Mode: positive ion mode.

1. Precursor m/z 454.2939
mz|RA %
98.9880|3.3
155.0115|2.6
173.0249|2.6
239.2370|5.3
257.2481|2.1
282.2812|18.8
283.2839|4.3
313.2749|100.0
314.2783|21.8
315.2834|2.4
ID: LPE 16:0, C21H44NO7P, [M+H]+; lysophosphatidylethanolamine by its class-specific fragments. Eluted at 6.4 min.
Peak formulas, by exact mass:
  239.2370: C16H31O+
  282.2812: C18H36NO+
  313.2749: C19H37O3+

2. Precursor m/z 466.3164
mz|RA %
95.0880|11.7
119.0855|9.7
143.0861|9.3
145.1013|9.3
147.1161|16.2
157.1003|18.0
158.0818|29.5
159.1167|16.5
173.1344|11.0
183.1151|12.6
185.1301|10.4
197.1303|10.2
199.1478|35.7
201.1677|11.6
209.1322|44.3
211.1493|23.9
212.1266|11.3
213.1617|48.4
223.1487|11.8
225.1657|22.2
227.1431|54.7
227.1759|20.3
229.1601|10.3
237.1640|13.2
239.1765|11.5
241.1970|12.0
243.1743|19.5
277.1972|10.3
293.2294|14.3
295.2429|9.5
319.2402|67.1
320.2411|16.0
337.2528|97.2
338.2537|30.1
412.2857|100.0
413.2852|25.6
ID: Neutral formula C26H43NO6 ([M+H]+); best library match glycocholic acid, SMILES CC(CCC(=O)NCC(=O)O)C1CCC2C3C(O)CC4CC(O)CCC4(C)C3CC(O)C12C. Belongs to Steroids and steroid derivatives. Eluted at 4.8 min.
Peak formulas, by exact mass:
  119.0855: C9H11+
  143.0861: C11H11+
  145.1013: C11H13+
  147.1161: C11H15+
  158.0818: C7H12NO3+ (*C(C)CCC(=O)NCC(=O)O)
  159.1167: C12H15+
  173.1344: C13H17+
  199.1478: C15H19+
  209.1322: C16H17+
  211.1493: C16H19+
  223.1487: C17H19+
  225.1657: C17H21+
  227.1431: C16H19O+
  229.1601: C16H21O+
  237.1640: C18H21+
  241.1970: C18H25+
  243.1743: C17H23O+
  337.2528: C24H33O+
  412.2857: C26H38NO3+

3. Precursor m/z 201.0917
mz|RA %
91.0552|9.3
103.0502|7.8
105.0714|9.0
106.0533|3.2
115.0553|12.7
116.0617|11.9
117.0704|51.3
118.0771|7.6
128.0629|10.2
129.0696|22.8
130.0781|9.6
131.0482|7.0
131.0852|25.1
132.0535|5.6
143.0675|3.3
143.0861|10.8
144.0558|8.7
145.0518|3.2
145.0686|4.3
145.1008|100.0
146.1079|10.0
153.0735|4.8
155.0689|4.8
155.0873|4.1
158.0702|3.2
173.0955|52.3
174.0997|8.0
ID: The ion is C13H13O2+. (p = 0.99). Eluted at 6.0 min.
Peak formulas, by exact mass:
  91.0552: C7H7+
  105.0714: C8H9+
  115.0553: C9H7+
  117.0704: C9H9+
  129.0696: C10H9+
  131.0852: C10H11+
  143.0861: C11H11+
  145.1008: C11H13+
  155.0873: C12H11+
  173.0955: C12H13O+

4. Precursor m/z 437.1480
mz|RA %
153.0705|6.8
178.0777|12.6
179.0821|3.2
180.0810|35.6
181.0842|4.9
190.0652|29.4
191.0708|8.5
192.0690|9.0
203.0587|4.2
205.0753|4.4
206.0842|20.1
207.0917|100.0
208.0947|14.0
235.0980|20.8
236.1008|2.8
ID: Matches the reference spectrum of Losartan carboxylic acid. Formula C22H21ClN6O2, ion [M+H]+, structure CCCCc1nc(Cl)c(C(=O)O)n1Cc1ccc(-c2ccccc2-c2nn[nH]n2)cc1. Isomers are not excluded. Compound class: Benzene and substituted derivatives. Eluted at 5.1 min.
Peak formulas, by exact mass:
  153.0705: C12H9+
  180.0810: C13H10N+

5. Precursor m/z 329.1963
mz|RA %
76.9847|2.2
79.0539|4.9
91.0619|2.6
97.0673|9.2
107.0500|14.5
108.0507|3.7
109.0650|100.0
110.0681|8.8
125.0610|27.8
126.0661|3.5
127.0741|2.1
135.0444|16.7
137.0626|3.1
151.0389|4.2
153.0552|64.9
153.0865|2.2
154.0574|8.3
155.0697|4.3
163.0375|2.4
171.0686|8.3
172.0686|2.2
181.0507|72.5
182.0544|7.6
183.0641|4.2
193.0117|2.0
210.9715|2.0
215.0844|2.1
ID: Ion C17H29O6+, likely [M+H]+ of C17H28O6; structure open. Class: Carboxylic acids and derivatives. (p = 0.98). Eluted at 6.0 min.
Peak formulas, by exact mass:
  79.0539: C6H7+
  107.0500: C7H7O+
  109.0650: C7H9O+
  125.0610: C7H9O2+
  135.0444: C8H7O2+
  151.0389: C8H7O3+
  153.0552: C8H9O3+
  155.0697: C8H11O3+
  181.0507: C9H9O4+
Chance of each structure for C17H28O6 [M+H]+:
  3,5-bis(butoxycarbonyl)cyclohexane-1-carboxylic acid, CCCCOC(=O)C1CC(C(=O)O)CC(C(=O)OCCCC)C1: 8%
  CC(C)COC(=O)C1CCCC(C(=O)O)C1C(=O)OCC(C)C: 6%
  2,3-bis(butoxycarbonyl)cyclohexane-1-carboxylic acid, CCCCOC(=O)C1CCCC(C(=O)O)C1C(=O)OCCCC: 6%
  2,6-bis(butoxycarbonyl)cyclohexane-1-carboxylic acid, CCCCOC(=O)C1CCCC(C(=O)OCCCC)C1C(=O)O: 5%
  3,4-bis(butoxycarbonyl)cyclohexane-1-carboxylic acid, CCCCOC(=O)C1CCC(C(=O)O)CC1C(=O)OCCCC: 5%
  not listed: 70%

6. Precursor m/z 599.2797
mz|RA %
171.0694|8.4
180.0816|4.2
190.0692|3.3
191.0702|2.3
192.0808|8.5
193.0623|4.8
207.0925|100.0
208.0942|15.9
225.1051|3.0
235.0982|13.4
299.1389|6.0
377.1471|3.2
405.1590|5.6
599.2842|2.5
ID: Unassigned. Eluted at 4.3 min.

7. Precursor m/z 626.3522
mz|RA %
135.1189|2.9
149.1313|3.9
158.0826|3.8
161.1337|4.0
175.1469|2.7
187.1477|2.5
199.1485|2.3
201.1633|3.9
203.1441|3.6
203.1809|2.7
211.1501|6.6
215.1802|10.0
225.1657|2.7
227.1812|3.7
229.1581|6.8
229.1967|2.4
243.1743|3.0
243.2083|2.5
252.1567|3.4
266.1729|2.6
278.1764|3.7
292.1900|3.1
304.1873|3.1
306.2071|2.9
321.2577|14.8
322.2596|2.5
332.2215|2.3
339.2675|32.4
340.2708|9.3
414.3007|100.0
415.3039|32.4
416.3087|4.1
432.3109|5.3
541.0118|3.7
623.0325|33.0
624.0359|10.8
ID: Ion C32H52NO11+, likely [M+H]+ of C32H51NO11; structure open. Class: Steroids and steroid derivatives. (p = 0.93). Eluted at 4.9 min.
Peak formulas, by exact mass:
  161.1337: C12H17+
  211.1501: C16H19+
  215.1802: C16H23+
  229.1581: C16H21O+
  321.2577: C24H33+
  339.2675: C24H35O+
  414.3007: C26H40NO3+
  432.3109: C26H42NO4+
Chance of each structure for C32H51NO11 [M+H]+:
  Glycochenodeoxycholic acid 3-glucuronide, CC(CCC(=O)NCC(=O)O)C1CCC2C3C(O)CC4CC(OC5OC(C(=O)O)C(O)C(O)C5O)CCC4(C)C3CCC12C: 23%
  CC(CCC(=O)NCC(=O)O)C1CCC2C3CCC4CC(OC5OC(C(=O)O)C(O)C(O)C5O)CCC4(C)C3CC(O)C12C (in silico): 8%
  not listed: 69%

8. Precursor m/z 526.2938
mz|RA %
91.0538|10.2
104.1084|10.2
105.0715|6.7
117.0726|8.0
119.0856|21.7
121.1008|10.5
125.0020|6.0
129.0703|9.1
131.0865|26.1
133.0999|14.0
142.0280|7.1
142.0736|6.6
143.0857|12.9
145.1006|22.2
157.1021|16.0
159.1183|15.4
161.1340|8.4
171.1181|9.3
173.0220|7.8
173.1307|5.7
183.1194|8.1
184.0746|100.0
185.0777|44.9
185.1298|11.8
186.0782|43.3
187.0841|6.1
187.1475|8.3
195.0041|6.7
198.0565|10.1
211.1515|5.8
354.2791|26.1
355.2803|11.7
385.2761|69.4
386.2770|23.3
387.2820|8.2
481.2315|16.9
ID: The ion is C27H45NO7P+. Class: Glycerophospholipids. (p = 1.00). Eluted at 6.2 min.
Peak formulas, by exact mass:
  91.0538: C7H7+
  104.1084: C5H14NO+
  105.0715: C8H9+
  119.0856: C9H11+
  121.1008: C9H13+
  129.0703: C10H9+
  131.0865: C10H11+
  143.0857: C11H11+
  145.1006: C11H13+
  157.1021: C12H13+
  159.1183: C12H15+
  161.1340: C12H17+
  171.1181: C13H15+
  173.0220: C3H10O6P+
  184.0746: C5H15NO4P+
  186.0782: C8H12NO4+
  187.1475: C14H19+
  198.0565: C12H8NO2+
  385.2761: C25H37O3+

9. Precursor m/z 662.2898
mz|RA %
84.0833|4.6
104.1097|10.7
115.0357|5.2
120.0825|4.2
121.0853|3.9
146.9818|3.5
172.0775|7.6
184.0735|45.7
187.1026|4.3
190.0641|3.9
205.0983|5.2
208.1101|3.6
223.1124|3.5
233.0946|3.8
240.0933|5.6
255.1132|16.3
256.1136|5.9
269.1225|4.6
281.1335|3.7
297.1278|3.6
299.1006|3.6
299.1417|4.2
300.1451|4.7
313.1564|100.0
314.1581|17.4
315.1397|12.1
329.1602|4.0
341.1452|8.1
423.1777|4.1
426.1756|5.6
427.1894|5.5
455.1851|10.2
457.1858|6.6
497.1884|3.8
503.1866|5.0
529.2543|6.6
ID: No confident match or formula. Eluted at 6.2 min.

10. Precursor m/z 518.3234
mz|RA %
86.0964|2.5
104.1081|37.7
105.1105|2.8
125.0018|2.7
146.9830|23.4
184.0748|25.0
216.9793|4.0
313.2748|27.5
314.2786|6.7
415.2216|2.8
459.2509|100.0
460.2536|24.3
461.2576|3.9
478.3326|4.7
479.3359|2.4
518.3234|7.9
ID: Level 3: C24H50NO7P | [M+Na]+ | LPC 16:0 or isomer. Belongs to lysophosphatidylcholine. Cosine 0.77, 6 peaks. Eluted at 6.6 min.
Peak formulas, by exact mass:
  86.0964: C5H12N+
  104.1081: C5H14NO+
  146.9830: C2H5NaO4P+
  313.2748: C19H37O3+
  415.2216: C19H37NaO6P+
  459.2509: C21H41NaO7P+
  518.3234: C24H50NNaO7P+ precursor

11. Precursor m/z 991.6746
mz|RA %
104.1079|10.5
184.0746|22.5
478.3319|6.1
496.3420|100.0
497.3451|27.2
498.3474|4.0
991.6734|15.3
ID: The ion is C48H101N2O14P2+. Class: Glycerophospholipids. (p = 0.98). Eluted at 6.6 min.
Peak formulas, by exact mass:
  104.1079: C5H14NO+
  184.0746: C5H15NO4P+
  991.6734: C48H101N2O14P2+ precursor

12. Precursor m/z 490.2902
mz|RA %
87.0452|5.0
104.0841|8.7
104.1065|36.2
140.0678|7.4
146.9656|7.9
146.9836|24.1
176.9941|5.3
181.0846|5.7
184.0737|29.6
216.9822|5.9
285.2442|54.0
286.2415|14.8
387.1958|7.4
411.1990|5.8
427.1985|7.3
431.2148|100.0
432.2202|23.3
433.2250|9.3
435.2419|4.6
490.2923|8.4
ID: Level 3: C22H46NO7P | [M+Na]+ | LPC 14:0 or isomer. Branching and the place of the chain on the backbone are not determined. (lysophosphatidylcholine). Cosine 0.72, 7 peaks. Eluted at 5.9 min.
Peak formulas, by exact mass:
  104.1065: C5H14NO+
  285.2442: C17H33O3+
  431.2148: C19H37NaO7P+
  490.2923: C22H46NNaO7P+ precursor

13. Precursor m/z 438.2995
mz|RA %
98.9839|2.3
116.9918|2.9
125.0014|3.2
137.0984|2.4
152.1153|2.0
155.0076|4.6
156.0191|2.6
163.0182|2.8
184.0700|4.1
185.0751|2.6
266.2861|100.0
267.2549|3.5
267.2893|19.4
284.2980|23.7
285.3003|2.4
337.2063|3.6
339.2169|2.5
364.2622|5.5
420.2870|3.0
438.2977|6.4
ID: C21H44NO6P, [M+H]+: LPE O-16:1 or an isomer (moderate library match). Compound class: ether lysophosphatidylethanolamine. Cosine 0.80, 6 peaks. Eluted at 6.6 min.
Peak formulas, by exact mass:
  98.9839: H4O4P+
  266.2861: C18H36N+
  284.2980: C18H38NO+
  364.2622: C18H39NO4P+
  420.2870: C21H43NO5P+
  438.2977: C21H45NO6P+ precursor

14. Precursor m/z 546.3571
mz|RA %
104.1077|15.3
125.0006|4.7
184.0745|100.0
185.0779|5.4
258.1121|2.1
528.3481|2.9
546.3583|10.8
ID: Level 3: LPC 20:3 | C28H52NO7P | [M+H]+. The chain is known only by its carbons and double bonds. Eluted at 6.6 min.
Peak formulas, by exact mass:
  104.1077: C5H14NO+
  125.0006: C2H6O4P+
  184.0745: C5H15NO4P+
  546.3583: C28H53NO7P+ precursor

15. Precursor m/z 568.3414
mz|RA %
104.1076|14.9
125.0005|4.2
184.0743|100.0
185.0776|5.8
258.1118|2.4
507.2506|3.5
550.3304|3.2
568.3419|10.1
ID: Level 3: LPC 22:6 | C30H50NO7P | [M+H]+. The chain is known only by its carbons and double bonds. Eluted at 6.3 min.
Peak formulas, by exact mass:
  104.1076: C5H14NO+
  125.0005: C2H6O4P+
  184.0743: C5H15NO4P+
  568.3419: C30H51NO7P+ precursor

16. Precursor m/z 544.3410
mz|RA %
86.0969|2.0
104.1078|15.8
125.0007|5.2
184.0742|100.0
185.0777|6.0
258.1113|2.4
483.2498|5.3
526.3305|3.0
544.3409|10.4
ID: LPC 20:4, C28H50NO7P, [M+H]+; lysophosphatidylcholine by its class-specific fragments. Eluted at 6.3 min.
Peak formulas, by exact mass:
  104.1078: C5H14NO+
  125.0007: C2H6O4P+
  184.0742: C5H15NO4P+
  544.3409: C28H51NO7P+ precursor

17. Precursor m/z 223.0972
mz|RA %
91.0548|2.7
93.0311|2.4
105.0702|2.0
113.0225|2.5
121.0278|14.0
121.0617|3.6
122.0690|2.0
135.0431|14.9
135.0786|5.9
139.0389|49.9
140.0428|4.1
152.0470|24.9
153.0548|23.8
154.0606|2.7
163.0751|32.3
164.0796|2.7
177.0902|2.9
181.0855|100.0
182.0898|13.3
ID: The ion is C12H15O4+. Class: Fatty Acyls. (p = 1.00). Eluted at 4.6 min.
Peak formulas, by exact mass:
  121.0278: C7H5O2+
  139.0389: C7H7O3+
  153.0548: C8H9O3+
  163.0751: C10H11O2+
  181.0855: C10H13O3+
Chance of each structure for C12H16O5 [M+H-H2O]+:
  CMPF, CCCc1oc(CCC(=O)O)c(C(=O)O)c1C: 30%
  not listed: 70%

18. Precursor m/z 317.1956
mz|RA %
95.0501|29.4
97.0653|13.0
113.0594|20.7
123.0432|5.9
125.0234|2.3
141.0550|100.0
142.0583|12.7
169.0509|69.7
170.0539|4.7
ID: Ion C16H29O6+, likely [M+H]+ of C16H28O6; structure open. (p = 0.98). Eluted at 5.8 min.
Peak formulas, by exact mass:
  95.0501: C6H7O+
  97.0653: C6H9O+
  113.0594: C6H9O2+
  123.0432: C7H7O2+
  141.0550: C7H9O3+
  169.0509: C8H9O4+

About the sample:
Sample origin: Homo sapiens
Instrument: maXis
This injection: material: plasma
Project: S aureus infection biomarkers
Repository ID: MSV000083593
